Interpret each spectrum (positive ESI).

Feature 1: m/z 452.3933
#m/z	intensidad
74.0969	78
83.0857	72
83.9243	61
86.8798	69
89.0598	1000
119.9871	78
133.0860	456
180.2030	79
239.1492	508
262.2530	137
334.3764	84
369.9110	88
Ion C24H54NO6+, likely [M+NH4]+ of C24H50O6; structure open. Class: Organooxygen compounds. RT 7.0 min.
Annotated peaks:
  83.0857 C6H11+
  239.1492 C10H23O6+
Structure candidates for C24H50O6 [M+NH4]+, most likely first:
  CCCCCCCCCCCCCCOCCOCCOCCOCCOCCO 0.30
  CCCCCCCCCCCCC(C)OCCOCCOCCOCCOCCO (in silico) 0.06
  CCCCCCCCCCCC(CC)OCCOCCOCCOCCOCCO (in silico) 0.03
  none of these 0.61

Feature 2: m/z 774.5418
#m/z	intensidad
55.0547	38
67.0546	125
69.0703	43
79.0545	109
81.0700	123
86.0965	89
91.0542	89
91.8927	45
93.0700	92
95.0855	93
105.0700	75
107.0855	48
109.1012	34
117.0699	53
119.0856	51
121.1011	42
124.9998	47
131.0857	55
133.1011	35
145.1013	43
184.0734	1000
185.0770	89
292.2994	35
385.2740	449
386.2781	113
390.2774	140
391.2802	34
Composition C45H77NO7P+; not identified further. RT 6.8 min.
Annotated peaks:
  67.0546 C5H7+
  69.0703 C5H9+
  79.0545 C6H7+
  81.0700 C6H9+
  86.0965 C5H12N+
  91.0542 C7H7+
  93.0700 C7H9+
  95.0855 C7H11+
  105.0700 C8H9+
  107.0855 C8H11+
  117.0699 C9H9+
  119.0856 C9H11+
  121.1011 C9H13+
  124.9998 C2H6O4P+
  131.0857 C10H11+
  145.1013 C11H13+
  184.0734 C5H15NO4P+
  385.2740 C25H37O3+
  390.2774 C20H41NO4P+

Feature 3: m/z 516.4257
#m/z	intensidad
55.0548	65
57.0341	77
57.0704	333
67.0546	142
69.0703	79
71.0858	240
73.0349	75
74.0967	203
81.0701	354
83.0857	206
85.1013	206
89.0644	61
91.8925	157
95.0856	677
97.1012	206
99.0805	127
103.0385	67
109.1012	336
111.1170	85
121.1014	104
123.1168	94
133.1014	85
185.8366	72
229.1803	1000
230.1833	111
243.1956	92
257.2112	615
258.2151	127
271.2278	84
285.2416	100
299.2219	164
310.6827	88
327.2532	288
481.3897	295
Composition C29H58NO6+; not identified further. RT 7.1 min.
Annotated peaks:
  55.0548 C4H7+
  57.0341 C3H5O+
  57.0704 C4H9+
  67.0546 C5H7+
  69.0703 C5H9+
  71.0858 C5H11+
  81.0701 C6H9+
  83.0857 C6H11+
  85.1013 C6H13+
  95.0856 C7H11+
  97.1012 C7H13+
  99.0805 C6H11O+
  103.0385 C4H7O3+
  109.1012 C8H13+
  111.1170 C8H15+
  121.1014 C9H13+
  123.1168 C9H15+
  133.1014 C10H13+
  229.1803 C13H25O3+
  243.1956 C14H27O3+
  257.2112 C15H29O3+
  271.2278 C16H31O3+
  299.2219 C17H31O4+
  327.2532 C19H35O4+
  481.3897 C29H53O5+

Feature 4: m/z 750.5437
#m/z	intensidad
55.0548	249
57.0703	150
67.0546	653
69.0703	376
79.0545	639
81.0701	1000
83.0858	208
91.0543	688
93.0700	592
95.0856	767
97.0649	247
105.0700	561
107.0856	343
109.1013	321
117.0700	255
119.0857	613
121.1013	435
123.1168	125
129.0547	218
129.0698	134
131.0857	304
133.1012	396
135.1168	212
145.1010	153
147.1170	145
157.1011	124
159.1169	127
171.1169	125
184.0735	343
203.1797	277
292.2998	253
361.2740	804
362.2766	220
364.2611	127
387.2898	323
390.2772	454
Composition C43H77NO7P+; not identified further. Class: Glycerophospholipids. RT 8.2 min.
Annotated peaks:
  55.0548 C4H7+
  57.0703 C4H9+
  67.0546 C5H7+
  69.0703 C5H9+
  79.0545 C6H7+
  81.0701 C6H9+
  83.0858 C6H11+
  91.0543 C7H7+
  93.0700 C7H9+
  95.0856 C7H11+
  97.0649 C6H9O+
  105.0700 C8H9+
  107.0856 C8H11+
  109.1013 C8H13+
  117.0700 C9H9+
  119.0857 C9H11+
  121.1013 C9H13+
  123.1168 C9H15+
  129.0547 C6H9O3+
  129.0698 C10H9+
  131.0857 C10H11+
  133.1012 C10H13+
  135.1168 C10H15+
  145.1010 C11H13+
  147.1170 C11H15+
  157.1011 C12H13+
  159.1169 C12H15+
  171.1169 C13H15+
  184.0735 C5H15NO4P+
  203.1797 C15H23+
  292.2998 C20H38N+
  361.2740 C23H37O3+
  364.2611 C18H39NO4P+
  387.2898 C25H39O3+
  390.2772 C20H41NO4P+

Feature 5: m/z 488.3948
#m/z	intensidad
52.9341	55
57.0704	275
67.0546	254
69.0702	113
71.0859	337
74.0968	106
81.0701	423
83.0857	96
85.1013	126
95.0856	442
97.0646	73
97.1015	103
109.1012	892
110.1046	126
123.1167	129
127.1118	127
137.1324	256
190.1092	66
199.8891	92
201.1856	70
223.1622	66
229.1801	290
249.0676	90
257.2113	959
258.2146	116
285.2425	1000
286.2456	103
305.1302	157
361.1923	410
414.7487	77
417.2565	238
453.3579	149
Composition C27H54NO6+; not identified further. Class: Glycerolipids. Possibly formed in the source. RT 7.3 min.
Annotated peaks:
  57.0704 C4H9+
  67.0546 C5H7+
  69.0702 C5H9+
  71.0859 C5H11+
  81.0701 C6H9+
  83.0857 C6H11+
  85.1013 C6H13+
  95.0856 C7H11+
  97.0646 C6H9O+
  97.1015 C7H13+
  109.1012 C8H13+
  123.1167 C9H15+
  127.1118 C8H15O+
  137.1324 C10H17+
  201.1856 C12H25O2+
  229.1801 C13H25O3+
  257.2113 C15H29O3+
  285.2425 C17H33O3+
  453.3579 C27H49O5+

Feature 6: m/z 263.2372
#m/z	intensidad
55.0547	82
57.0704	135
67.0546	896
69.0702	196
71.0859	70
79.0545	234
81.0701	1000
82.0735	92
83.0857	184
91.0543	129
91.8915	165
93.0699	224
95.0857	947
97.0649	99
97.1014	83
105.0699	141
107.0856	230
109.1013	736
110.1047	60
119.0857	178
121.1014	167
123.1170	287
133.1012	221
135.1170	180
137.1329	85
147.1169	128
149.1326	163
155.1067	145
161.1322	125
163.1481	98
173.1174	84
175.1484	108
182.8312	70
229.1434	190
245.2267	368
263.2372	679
Composition C18H31O+; not identified further. Class: Fatty Acyls. RT 6.1 min.
Annotated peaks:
  55.0547 C4H7+
  57.0704 C4H9+
  67.0546 C5H7+
  69.0702 C5H9+
  71.0859 C5H11+
  79.0545 C6H7+
  81.0701 C6H9+
  83.0857 C6H11+
  91.0543 C7H7+
  93.0699 C7H9+
  95.0857 C7H11+
  97.0649 C6H9O+
  97.1014 C7H13+
  105.0699 C8H9+
  107.0856 C8H11+
  109.1013 C8H13+
  119.0857 C9H11+
  121.1014 C9H13+
  123.1170 C9H15+
  133.1012 C10H13+
  135.1170 C10H15+
  137.1329 C10H17+
  147.1169 C11H15+
  149.1326 C11H17+
  161.1322 C12H17+
  163.1481 C12H19+
  175.1484 C13H19+
  245.2267 C18H29+
  263.2372 C18H31O+ precursor

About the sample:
Organism or sample type: Homo sapiens
MS platform: Q Exactive
Study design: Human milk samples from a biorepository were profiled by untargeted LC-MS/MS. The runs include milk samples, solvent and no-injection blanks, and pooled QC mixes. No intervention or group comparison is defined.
Sample: material: human milk
Accession: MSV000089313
